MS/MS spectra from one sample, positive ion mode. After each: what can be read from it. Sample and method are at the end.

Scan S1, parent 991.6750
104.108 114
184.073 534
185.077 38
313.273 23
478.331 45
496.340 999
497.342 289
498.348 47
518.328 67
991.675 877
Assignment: Assigned ions: 184.073 C5H15NO4P+, 104.108 C5H14NO+. Composition C48H101N2O14P2+; not identified further. Class: Glycerophospholipids. RT 6.1 min.

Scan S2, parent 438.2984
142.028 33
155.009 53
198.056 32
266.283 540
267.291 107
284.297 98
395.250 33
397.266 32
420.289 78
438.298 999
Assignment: Main product ions: 420.289 C21H43NO5P+, 284.297 C18H38NO+, 266.283 C18H36N+, 155.009 C3H8O5P+. [M+H]+ of C21H44NO6P. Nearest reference: LPE O-16:1; the fit is partial. The chain is known only by its carbons and double bonds. RT 6.2 min.

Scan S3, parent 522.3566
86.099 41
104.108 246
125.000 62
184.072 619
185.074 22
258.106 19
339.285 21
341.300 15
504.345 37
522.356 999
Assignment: Composition C26H53NO7P+; not identified further. Class: Glycerophospholipids. RT 6.2 min.

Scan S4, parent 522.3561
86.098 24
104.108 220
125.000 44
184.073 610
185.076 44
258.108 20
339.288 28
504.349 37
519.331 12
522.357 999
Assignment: Main product ions: 504.349 C26H51NO6P+, 339.288 C21H39O3+, 184.073 C5H15NO4P+, 125.000 C2H6O4P+, 104.108 C5H14NO+. lysophosphatidylcholine; LPC 18:1; C26H52NO7P; [M+H]+. RT 6.3 min.

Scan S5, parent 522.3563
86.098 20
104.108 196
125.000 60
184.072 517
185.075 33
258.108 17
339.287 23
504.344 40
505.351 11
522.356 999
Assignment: Fragment formulas: 184.072 C5H15NO4P+, 125.000 C2H6O4P+, 104.108 C5H14NO+. LPC 18:1, C26H52NO7P, [M+H]+ (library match). Double-bond position and branching are not determined. RT 6.3 min.

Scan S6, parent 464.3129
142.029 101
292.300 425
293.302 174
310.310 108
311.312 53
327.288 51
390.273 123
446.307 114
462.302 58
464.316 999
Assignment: Fragment formulas: 446.307 C23H45NO5P+, 390.273 C20H41NO4P+, 327.288 C20H39O3+, 310.310 C20H40NO+, 292.300 C20H38N+. Composition C23H47NO6P+; not identified further. Class: Glycerophospholipids. RT 6.3 min.

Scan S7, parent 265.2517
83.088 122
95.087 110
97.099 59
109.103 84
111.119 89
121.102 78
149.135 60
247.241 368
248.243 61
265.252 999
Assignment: Composition C18H33O+; not identified further. RT 6.3 min.

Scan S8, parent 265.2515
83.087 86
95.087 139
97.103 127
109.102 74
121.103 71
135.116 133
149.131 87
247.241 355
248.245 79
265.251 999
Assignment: Fragments: 247.241 C18H31+, 149.131 C11H17+, 135.116 C10H15+, 109.102 C8H13+, 97.103 C7H13+, 95.087 C7H11+. Composition C18H33O+; not identified further. Class: Fatty Acyls. RT 6.3 min.

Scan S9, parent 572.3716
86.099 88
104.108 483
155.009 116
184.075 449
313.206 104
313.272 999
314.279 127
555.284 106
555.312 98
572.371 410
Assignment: Peaks explained: 313.272 C19H37O3+, 155.009 C3H8O5P+, 104.108 C5H14NO+. LPC 22:4, C30H54NO7P, [M+H]+; lysophosphatidylcholine by its class-specific fragments. RT 6.4 min.

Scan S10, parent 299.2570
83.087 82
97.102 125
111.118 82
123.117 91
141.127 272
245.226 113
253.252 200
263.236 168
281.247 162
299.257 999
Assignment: Composition C18H35O3+; not identified further. Class: Fatty Acyls. RT 6.5 min.

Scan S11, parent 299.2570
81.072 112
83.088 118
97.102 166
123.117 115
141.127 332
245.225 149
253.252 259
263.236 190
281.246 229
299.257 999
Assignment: Fragments: 281.246 C18H33O2+, 263.236 C18H31O+, 253.252 C17H33O+, 141.127 C9H17O+. Composition C18H35O3+; not identified further. Class: Fatty Acyls. RT 6.5 min.

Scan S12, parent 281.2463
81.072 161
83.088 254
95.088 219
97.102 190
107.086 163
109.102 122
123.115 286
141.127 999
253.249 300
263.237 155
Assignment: Composition C18H33O2+; not identified further. RT 6.5 min.

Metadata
Sample origin: Homo sapiens
Mass spectrometer: impact
Material: feces
Clinical group: healthy
Extract: ethanol-water (9:1)
Time: day 6
Method: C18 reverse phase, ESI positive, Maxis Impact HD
Title: Malawi Legume Study
